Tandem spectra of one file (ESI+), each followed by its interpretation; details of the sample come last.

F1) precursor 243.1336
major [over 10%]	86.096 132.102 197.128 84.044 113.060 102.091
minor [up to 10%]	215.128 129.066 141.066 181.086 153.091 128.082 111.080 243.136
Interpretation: C11H19N2O4+; most likely C11H18N2O4 as [M+H]+. No structure assigned. (p = 0.88). Retention time: 120 s.
Chance of each structure for C11H18N2O4 [M+H]+: 13% Pyroglutamylleucine, CC(C)CC(NC(=O)C1CCC(=O)N1)C(=O)O; 3% CC(C)CC1NC(=O)C(CCC(=O)O)NC1=O; 84% something else
Peak assignments: 84.044 = C4H6NO+; 86.096 = C5H12N+; 102.091 = C5H12NO+; 111.080 = C7H11O+; 113.060 = C6H9O2+; 129.066 = C5H9N2O2+; 132.102 = C6H14NO2+; 141.066 = C6H9N2O2+; 153.091 = C9H13O2+ (loss of C2H6N2O2); 181.086 = C10H13O3+ (loss of CH6N2O); 197.128 = C10H17N2O2+ (loss of CH2O2); 243.136 = C11H19N2O4+ (precursor)

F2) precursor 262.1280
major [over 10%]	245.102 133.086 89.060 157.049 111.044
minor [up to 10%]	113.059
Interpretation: The ion is C11H20NO6+. (p = 0.98). Retention time: 120 s.
Peak assignments: 89.060 = C4H9O2+; 111.044 = C6H7O2+; 133.086 = C6H13O3+; 157.049 = C7H9O4+; 245.102 = C11H17O6+ (loss of NH3)

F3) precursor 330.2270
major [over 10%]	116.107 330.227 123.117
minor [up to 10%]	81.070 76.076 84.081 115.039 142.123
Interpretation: C17H32NO5+; most likely C17H31NO5 as [M+H]+. No structure assigned. Class: Fatty Acyls. (p = 0.97). Retention time: 122 s.
Chance of each structure for C17H31NO5 [M+H]+: 9% COCCN1C(C)(C)CC(OC(=O)CCCC(=O)O)CC1(C)C (in silico); 6% COCCN1C(C)(C)CC(OC(=O)CCC(=O)OC)CC1(C)C (in silico); 85% something else
Peak assignments: 76.076 = C3H10NO+; 81.070 = C6H9+; 84.081 = C5H10N+; 115.039 = C5H7O3+; 116.107 = C6H14NO+; 123.117 = C9H15+; 142.123 = C8H16NO+; 330.227 = C17H32NO5+ (precursor)

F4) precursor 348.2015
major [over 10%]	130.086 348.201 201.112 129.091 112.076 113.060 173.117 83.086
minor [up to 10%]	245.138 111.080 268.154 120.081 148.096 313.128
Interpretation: Ion formula probably C16H30NO7+. (p = 0.60). Retention time: 122 s.
Peak assignments: 83.086 = C6H11+; 111.080 = C7H11O+; 112.076 = C6H10NO+; 113.060 = C6H9O2+; 120.081 = C8H10N+; 129.091 = C7H13O2+; 130.086 = C6H12NO2+; 148.096 = C6H14NO3+; 173.117 = C9H17O3+; 201.112 = C10H17O4+; 245.138 = C12H21O5+; 268.154 = C14H22NO4+ (loss of C2H8O3); 348.201 = C16H30NO7+ (precursor)

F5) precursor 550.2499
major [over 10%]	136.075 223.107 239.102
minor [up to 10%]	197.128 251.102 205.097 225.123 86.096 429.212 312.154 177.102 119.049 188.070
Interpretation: C25H36N5O9+; most likely C25H35N5O9 as [M+H]+. No structure assigned. Class: Polypeptides. (p = 0.99). Retention time: 125 s.
Chance of each structure for C25H35N5O9 [M+H]+: 12% CC(C)CC(NC(=O)C1CCC(=O)N1)C(=O)NC(CO)C(=O)NC(Cc1ccc(O)cc1)C(=O)NCC(=O)O (in silico); 4% CCC(C)C(NC(=O)C1CCC(=O)N1)C(=O)NC(CO)C(=O)NC(Cc1ccc(O)cc1)C(=O)NCC(=O)O (in silico); 84% something else
Peak assignments: 86.096 = C5H12N+; 136.075 = C8H10NO+; 197.128 = C10H17N2O2+; 205.097 = C11H13N2O2+; 223.107 = C11H15N2O3+; 225.123 = C11H17N2O3+; 239.102 = C11H15N2O4+; 251.102 = C12H15N2O4+; 312.154 = C14H22N3O5+

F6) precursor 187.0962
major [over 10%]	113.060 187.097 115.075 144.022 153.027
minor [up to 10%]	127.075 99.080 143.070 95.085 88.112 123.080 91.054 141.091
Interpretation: The ion is C9H15O4+. (p = 1.00). Retention time: 126 s.
Peak assignments: 95.085 = C7H11+ (loss of C2H4O4); 99.080 = C6H11O+ (loss of C3H4O3); 113.060 = C6H9O2+ (loss of C3H6O2); 115.075 = C6H11O2+ (loss of C3H4O2); 127.075 = C7H11O2+ (loss of C2H4O2); 143.070 = C7H11O3+ (loss of C2H4O); 187.097 = C9H15O4+ (precursor)

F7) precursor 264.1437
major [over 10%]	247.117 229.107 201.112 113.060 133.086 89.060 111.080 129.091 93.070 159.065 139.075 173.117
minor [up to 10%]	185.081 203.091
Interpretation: The ion is C11H22NO6+. (p = 0.97). Retention time: 126 s.
Peak assignments: 89.060 = C4H9O2+; 93.070 = C7H9+; 111.080 = C7H11O+; 113.060 = C6H9O2+; 129.091 = C7H13O2+; 133.086 = C6H13O3+; 139.075 = C8H11O2+; 159.065 = C7H11O4+; 173.117 = C9H17O3+ (loss of C2H5NO3); 185.081 = C9H13O4+ (loss of C2H9NO2); 201.112 = C10H17O4+ (loss of CH5NO2); 203.091 = C9H15O5+ (loss of C2H7NO); 229.107 = C11H17O5+ (loss of H2O + NH3); 247.117 = C11H19O6+ (loss of NH3)

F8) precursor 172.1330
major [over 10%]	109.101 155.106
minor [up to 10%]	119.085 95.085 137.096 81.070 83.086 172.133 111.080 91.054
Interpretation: C9H18NO2+; most likely C9H14O2 as [M+NH4]+. No structure assigned. (p = 0.83). Retention time: 126 s.
Peak assignments: 81.070 = C6H9+ (loss of C3H9NO2); 83.086 = C6H11+ (loss of C3H7NO2); 95.085 = C7H11+ (loss of C2H7NO2); 109.101 = C8H13+ (loss of CH5NO2); 119.085 = C9H11+ (loss of 2 H2O + NH3); 137.096 = C9H13O+ (loss of H2O + NH3); 155.106 = C9H15O2+ (loss of NH3); 172.133 = C9H18NO2+ (precursor)

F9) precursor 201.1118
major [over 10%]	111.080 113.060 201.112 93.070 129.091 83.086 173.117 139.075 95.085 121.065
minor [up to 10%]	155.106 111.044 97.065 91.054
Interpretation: The ion is C10H17O4+. (p = 1.00) Possibly an in-source product of F7. Retention time: 130 s.
Peak assignments: 83.086 = C6H11+; 93.070 = C7H9+; 95.085 = C7H11+; 111.044 = C6H7O2+ (loss of C4H10O2); 111.080 = C7H11O+ (loss of C3H6O3); 113.060 = C6H9O2+ (loss of C4H8O2); 121.065 = C8H9O+ (loss of C2H8O3); 129.091 = C7H13O2+ (loss of C3H4O2); 139.075 = C8H11O2+ (loss of C2H6O2); 155.106 = C9H15O2+ (loss of CH2O2); 173.117 = C9H17O3+ (loss of CO); 201.112 = C10H17O4+ (precursor)

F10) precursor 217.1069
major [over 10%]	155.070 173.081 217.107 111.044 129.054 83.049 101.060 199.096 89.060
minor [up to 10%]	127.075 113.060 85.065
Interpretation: The ion is C10H17O5+. (p = 0.99). Retention time: 132 s.
Peak assignments: 83.049 = C5H7O+; 89.060 = C4H9O2+; 101.060 = C5H9O2+; 111.044 = C6H7O2+; 113.060 = C6H9O2+; 127.075 = C7H11O2+ (loss of C3H6O3); 129.054 = C6H9O3+ (loss of C4H8O2); 155.070 = C8H11O3+ (loss of C2H6O2); 173.081 = C8H13O4+ (loss of C2H4O); 199.096 = C10H15O4+ (loss of H2O); 217.107 = C10H17O5+ (precursor)

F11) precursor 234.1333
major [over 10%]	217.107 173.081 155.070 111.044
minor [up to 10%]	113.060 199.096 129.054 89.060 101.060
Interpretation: The ion is C10H20NO5+. (p = 1.00). Retention time: 132 s.
Peak assignments: 111.044 = C6H7O2+; 113.060 = C6H9O2+; 129.054 = C6H9O3+; 155.070 = C8H11O3+ (loss of C2H9NO2); 173.081 = C8H13O4+ (loss of C2H7NO); 199.096 = C10H15O4+ (loss of H2O + NH3); 217.107 = C10H17O5+ (loss of NH3)

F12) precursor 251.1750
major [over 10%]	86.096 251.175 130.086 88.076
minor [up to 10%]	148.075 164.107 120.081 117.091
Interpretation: C14H22N2O2, seen as [M+H]+. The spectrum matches Lidocaine-N-Oxide, CC[N+]([O-])(CC)CC(=O)Nc1c(C)cccc1C (MSI level 2). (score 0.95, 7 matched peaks). Retention time: 134 s.
Peak assignments: 86.096 = C5H12N+; 88.076 = C4H10NO+; 120.081 = C8H10N+; 130.086 = C6H12NO2+; 148.075 = C9H10NO+; 164.107 = C10H14NO+ (loss of C4H9NO); 251.175 = C14H23N2O2+ (precursor)

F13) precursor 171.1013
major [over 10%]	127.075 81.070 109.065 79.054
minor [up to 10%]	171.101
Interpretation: C9H15O3+; most likely C9H14O3 as [M+H]+. No structure assigned. (p = 0.92). Retention time: 138 s.
Chance of each structure for C9H14O3 [M+H]+: 21% OCC1C2CCC3(OCCO3)C12; 4% C=C1C(O)CC2OC(C)OCC12; 4% 1,4-dioxaspiro[4.5]dec-7-en-8-ylmethanol, OCC1=CCC2(CC1)OCCO2; 71% something else
Peak assignments: 79.054 = C6H7+ (loss of C3H8O3); 81.070 = C6H9+ (loss of C3H6O3); 109.065 = C7H9O+ (loss of C2H6O2); 127.075 = C7H11O2+ (loss of C2H4O); 171.101 = C9H15O3+ (precursor)

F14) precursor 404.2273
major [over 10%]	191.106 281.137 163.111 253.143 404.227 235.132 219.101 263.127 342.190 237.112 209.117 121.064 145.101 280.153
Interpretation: C19H34NO8+; most likely C19H33NO8 as [M+H]+. No structure assigned. (p = 0.95). Retention time: 138 s.
Peak assignments: 121.064 = C8H9O+; 145.101 = C11H13+; 163.111 = C11H15O+; 191.106 = C12H15O2+; 209.117 = C12H17O3+; 219.101 = C13H15O3+; 253.143 = C14H21O4+; 342.190 = C17H28NO6+ (loss of C2H6O2); 404.227 = C19H34NO8+ (precursor)

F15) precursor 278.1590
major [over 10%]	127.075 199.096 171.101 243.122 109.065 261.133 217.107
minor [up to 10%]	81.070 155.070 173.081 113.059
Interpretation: The ion is C12H24NO6+. (p = 1.00). Retention time: 139 s.
Peak assignments: 81.070 = C6H9+; 109.065 = C7H9O+; 127.075 = C7H11O2+; 171.101 = C9H15O3+; 199.096 = C10H15O4+ (loss of C2H9NO2); 217.107 = C10H17O5+ (loss of C2H7NO); 243.122 = C12H19O5+ (loss of H2O + NH3); 261.133 = C12H21O6+ (loss of NH3)

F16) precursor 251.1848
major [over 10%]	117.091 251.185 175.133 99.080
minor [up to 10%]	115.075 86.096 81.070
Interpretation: C12H27O5+; most likely C12H26O5 as [M+H]+. No structure assigned. (p = 0.99). Retention time: 139 s.
Chance of each structure for C12H26O5 [M+H]+: 29% CC(O)COCC(C)OC(C)COCC(C)O; 18% Tetrapropylene glycol, CC(O)COC(C)COC(C)COC(C)CO; 17% CC(O)COC(C)COCC(C)OCC(C)O; 9% 1-[2-[2-(2-hydroxypropoxy)propoxy]propoxy]propan-2-ol, CC(O)COCC(C)OCC(C)OCC(C)O; 9% 3-[3-[3-(3-hydroxypropoxy)propoxy]propoxy]propan-1-ol, OCCCOCCCOCCCOCCCO; 18% something else
Peak assignments: 99.080 = C6H11O+; 115.075 = C6H11O2+; 117.091 = C6H13O2+; 175.133 = C9H19O3+ (loss of C3H8O2); 251.185 = C12H27O5+ (precursor)

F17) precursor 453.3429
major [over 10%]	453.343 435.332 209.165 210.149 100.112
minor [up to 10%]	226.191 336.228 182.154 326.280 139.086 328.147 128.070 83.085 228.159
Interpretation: The ion is C24H45N4O4+. Class: Lactams. (p = 1.00). Retention time: 141 s.
Peak assignments: 83.085 = C6H11+; 100.112 = C6H14N+; 128.070 = C6H10NO2+; 139.086 = C7H11N2O+; 182.154 = C11H20NO+; 209.165 = C12H21N2O+; 210.149 = C12H20NO2+; 226.191 = C12H24N3O+; 228.159 = C12H22NO3+; 326.280 = C18H36N3O2+; 336.228 = C18H30N3O3+; 435.332 = C24H43N4O3+ (loss of H2O); 453.343 = C24H45N4O4+ (precursor)

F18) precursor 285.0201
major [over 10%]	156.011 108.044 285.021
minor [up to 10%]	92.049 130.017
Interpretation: Level 2: Sulfachloropyridazine | C10H9ClN4O2S | [M+H]+ | Nc1ccc(S(=O)(=O)Nc2ccc(Cl)nn2)cc1. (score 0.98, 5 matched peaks). Retention time: 141 s.
Peak assignments: 92.049 = C6H6N+; 108.044 = C6H6NO+; 130.017 = C4H5ClN3+; 156.011 = C6H6NO2S+; 285.021 = C10H10ClN4O2S+ (precursor)

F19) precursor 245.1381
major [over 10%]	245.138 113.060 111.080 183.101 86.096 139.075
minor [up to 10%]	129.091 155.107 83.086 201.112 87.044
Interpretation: Level 4: C12H21O5+. Retention time: 142 s.
Peak assignments: 83.086 = C6H11+; 111.080 = C7H11O+; 113.060 = C6H9O2+; 129.091 = C7H13O2+; 139.075 = C8H11O2+; 155.107 = C9H15O2+ (loss of C3H6O3); 183.101 = C10H15O3+ (loss of C2H6O2); 201.112 = C10H17O4+ (loss of C2H4O); 245.138 = C12H21O5+ (precursor)

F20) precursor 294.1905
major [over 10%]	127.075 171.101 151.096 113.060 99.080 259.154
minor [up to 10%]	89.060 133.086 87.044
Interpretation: C13H28NO6+; most likely C13H24O6 as [M+NH4]+. No structure assigned. (p = 0.99). Retention time: 143 s.
Chance of each structure for C13H24O6 [M+NH4]+: 17% CC(=O)CCCCC(=O)OCCOCCOCCO (in silico); 83% something else
Peak assignments: 89.060 = C4H9O2+; 99.080 = C6H11O+; 113.060 = C6H9O2+; 127.075 = C7H11O2+; 133.086 = C6H13O3+; 151.096 = C6H15O4+; 259.154 = C13H23O5+ (loss of H2O + NH3)

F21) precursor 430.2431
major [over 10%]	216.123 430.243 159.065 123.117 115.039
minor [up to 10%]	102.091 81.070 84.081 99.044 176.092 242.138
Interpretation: The ion is C21H36NO8+. (p = 0.99). Retention time: 145 s.
Peak assignments: 81.070 = C6H9+; 84.081 = C5H10N+; 99.044 = C5H7O2+; 102.091 = C5H12NO+; 115.039 = C5H7O3+; 123.117 = C9H15+; 159.065 = C7H11O4+; 176.092 = C7H14NO4+; 216.123 = C10H18NO4+; 242.138 = C12H20NO4+; 430.243 = C21H36NO8+ (precursor)

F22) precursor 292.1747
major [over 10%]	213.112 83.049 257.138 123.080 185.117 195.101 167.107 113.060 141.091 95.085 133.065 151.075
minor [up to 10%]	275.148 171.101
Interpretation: C13H26NO6+; most likely C13H22O6 as [M+NH4]+. No structure assigned. (p = 0.93). Retention time: 150 s.
Peak assignments: 83.049 = C5H7O+; 95.085 = C7H11+; 113.060 = C6H9O2+; 123.080 = C8H11O+; 133.065 = C9H9O+; 141.091 = C8H13O2+; 151.075 = C9H11O2+; 167.107 = C10H15O2+; 171.101 = C9H15O3+; 185.117 = C10H17O3+; 195.101 = C11H15O3+ (loss of C2H11NO3); 213.112 = C11H17O4+ (loss of C2H9NO2); 257.138 = C13H21O5+ (loss of H2O + NH3); 275.148 = C13H23O6+ (loss of NH3)

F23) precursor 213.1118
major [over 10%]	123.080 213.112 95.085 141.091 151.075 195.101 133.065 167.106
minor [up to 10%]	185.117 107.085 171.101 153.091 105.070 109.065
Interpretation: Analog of Cantharidin (CC12C(=O)OC(=O)C1(C)C1CCC2O1); mass difference +16.0313, +CH4. (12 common, 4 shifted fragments) Ion C11H17O4+, neutral C11H16O4. The scaffold is a hypothesis. Possibly an in-source product of F22. Retention time: 150 s.
Peak assignments: 95.085 = C7H11+; 105.070 = C8H9+; 107.085 = C8H11+; 109.065 = C7H9O+; 123.080 = C8H11O+ (loss of C3H6O3); 133.065 = C9H9O+ (loss of C2H8O3); 141.091 = C8H13O2+ (loss of C3H4O2); 151.075 = C9H11O2+ (loss of C2H6O2); 153.091 = C9H13O2+ (loss of C2H4O2); 167.106 = C10H15O2+ (loss of CH2O2); 185.117 = C10H17O3+ (loss of CO); 195.101 = C11H15O3+ (loss of H2O); 213.112 = C11H17O4+ (precursor)

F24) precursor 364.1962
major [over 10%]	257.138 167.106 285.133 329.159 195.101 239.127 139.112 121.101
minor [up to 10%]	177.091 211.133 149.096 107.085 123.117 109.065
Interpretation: C16H30NO8+; most likely C16H26O8 as [M+NH4]+. No structure assigned. (p = 0.99). Retention time: 151 s.
Peak assignments: 121.101 = C9H13+; 139.112 = C9H15O+; 149.096 = C10H13O+; 167.106 = C10H15O2+; 177.091 = C11H13O2+; 195.101 = C11H15O3+; 211.133 = C12H19O3+; 239.127 = C13H19O4+; 257.138 = C13H21O5+; 285.133 = C14H21O6+ (loss of C2H9NO2); 329.159 = C16H25O7+ (loss of H2O + NH3)

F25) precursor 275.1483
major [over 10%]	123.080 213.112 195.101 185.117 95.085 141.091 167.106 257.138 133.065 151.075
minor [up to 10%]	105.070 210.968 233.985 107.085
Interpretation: C13H23O6+; most likely C13H22O6 as [M+H]+. No structure assigned. (p = 0.94). Retention time: 151 s.
Peak assignments: 95.085 = C7H11+; 105.070 = C8H9+; 107.085 = C8H11+; 123.080 = C8H11O+; 133.065 = C9H9O+; 141.091 = C8H13O2+; 151.075 = C9H11O2+; 167.106 = C10H15O2+; 185.117 = C10H17O3+ (loss of C3H6O3); 195.101 = C11H15O3+ (loss of C2H8O3); 213.112 = C11H17O4+ (loss of C2H6O2); 257.138 = C13H21O5+ (loss of H2O)

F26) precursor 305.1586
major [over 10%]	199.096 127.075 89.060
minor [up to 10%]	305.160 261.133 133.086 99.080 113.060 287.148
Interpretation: Ion formula probably C14H25O7+. (p = 0.82). Retention time: 152 s.
Peak assignments: 89.060 = C4H9O2+; 99.080 = C6H11O+; 113.060 = C6H9O2+; 127.075 = C7H11O2+; 133.086 = C6H13O3+; 199.096 = C10H15O4+; 261.133 = C12H21O6+ (loss of C2H4O); 305.160 = C14H25O7+ (precursor)

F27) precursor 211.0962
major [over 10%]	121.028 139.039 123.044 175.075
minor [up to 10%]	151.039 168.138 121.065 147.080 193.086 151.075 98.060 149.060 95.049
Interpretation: The ion is C11H15O4+. (p = 1.00). Retention time: 152 s.
Peak assignments: 121.028 = C7H5O2+ (loss of C4H10O2); 121.065 = C8H9O+ (loss of C3H6O3); 123.044 = C7H7O2+ (loss of C4H8O2); 139.039 = C7H7O3+ (loss of C4H8O); 147.080 = C10H11O+ (loss of CH2O2 + H2O); 149.060 = C9H9O2+ (loss of C2H6O2); 151.039 = C8H7O3+ (loss of C3H8O); 151.075 = C9H11O2+ (loss of C2H4O2); 175.075 = C11H11O2+ (loss of 2 H2O); 193.086 = C11H13O3+ (loss of H2O)

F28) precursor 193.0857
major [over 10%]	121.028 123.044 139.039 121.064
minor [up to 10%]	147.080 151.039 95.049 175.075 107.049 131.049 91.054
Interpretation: The ion is C11H13O3+. (p = 1.00). Retention time: 153 s.
Peak assignments: 95.049 = C6H7O+ (loss of C5H6O2); 107.049 = C7H7O+ (loss of C4H6O2); 121.028 = C7H5O2+ (loss of C4H8O); 121.064 = C8H9O+ (loss of C3H4O2); 123.044 = C7H7O2+ (loss of C4H6O); 139.039 = C7H7O3+ (loss of C4H6); 147.080 = C10H11O+ (loss of CH2O2); 151.039 = C8H7O3+ (loss of C3H6); 175.075 = C11H11O2+ (loss of H2O)

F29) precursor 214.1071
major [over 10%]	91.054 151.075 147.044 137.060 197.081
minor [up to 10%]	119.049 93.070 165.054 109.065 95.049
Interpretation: The ion is C10H16NO4+. (p = 1.00). Retention time: 155 s.
Peak assignments: 91.054 = C7H7+; 93.070 = C7H9+; 119.049 = C8H7O+ (loss of C2H9NO3); 137.060 = C8H9O2+ (loss of C2H7NO2); 147.044 = C9H7O2+ (loss of CH9NO2); 151.075 = C9H11O2+ (loss of CH5NO2); 165.054 = C9H9O3+ (loss of CH7NO); 197.081 = C10H13O4+ (loss of NH3)

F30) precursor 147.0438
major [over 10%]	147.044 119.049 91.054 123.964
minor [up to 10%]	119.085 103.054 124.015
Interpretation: The ion is C9H7O2+. (p = 1.00). Retention time: 156 s.
Peak assignments: 91.054 = C7H7+ (loss of C2O2); 103.054 = C8H7+ (loss of CO2); 119.049 = C8H7O+ (loss of CO); 147.044 = C9H7O2+ (precursor)

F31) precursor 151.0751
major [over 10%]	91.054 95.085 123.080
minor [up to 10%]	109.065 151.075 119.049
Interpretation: The ion is C9H11O2+. (p = 1.00). Retention time: 161 s.
Peak assignments: 91.054 = C7H7+ (loss of C2H4O2); 95.085 = C7H11+ (loss of C2O2); 109.065 = C7H9O+ (loss of C2H2O); 123.080 = C8H11O+ (loss of CO); 151.075 = C9H11O2+ (precursor)

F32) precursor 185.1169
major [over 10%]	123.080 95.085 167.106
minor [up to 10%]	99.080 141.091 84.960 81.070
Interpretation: The ion is C10H17O3+. (p = 0.99). Retention time: 161 s.
Peak assignments: 95.085 = C7H11+ (loss of C3H6O3); 99.080 = C6H11O+ (loss of C4H6O2); 123.080 = C8H11O+ (loss of C2H6O2); 141.091 = C8H13O2+ (loss of C2H4O); 167.106 = C10H15O2+ (loss of H2O)

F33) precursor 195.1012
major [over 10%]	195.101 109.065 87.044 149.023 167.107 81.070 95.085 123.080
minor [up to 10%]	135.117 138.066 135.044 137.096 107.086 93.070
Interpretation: The ion is C11H15O3+. (p = 1.00). Retention time: 162 s.
Peak assignments: 81.070 = C6H9+; 87.044 = C4H7O2+; 93.070 = C7H9+; 95.085 = C7H11+; 107.086 = C8H11+ (loss of C3H4O3); 109.065 = C7H9O+ (loss of C4H6O2); 123.080 = C8H11O+ (loss of C3H4O2); 135.044 = C8H7O2+ (loss of C3H8O); 137.096 = C9H13O+ (loss of C2H2O2); 167.107 = C10H15O2+ (loss of CO); 195.101 = C11H15O3+ (precursor)

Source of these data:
Species: Homo sapiens
Instrument: Q Exactive
Study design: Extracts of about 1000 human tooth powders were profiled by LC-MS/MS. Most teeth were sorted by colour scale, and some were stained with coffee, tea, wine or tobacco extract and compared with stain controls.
Clinical group: no disease reported
Material: tooth powder
Extract: methanol-water (1:1)
Method: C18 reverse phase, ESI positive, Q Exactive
Study: phase2 1000 teeth
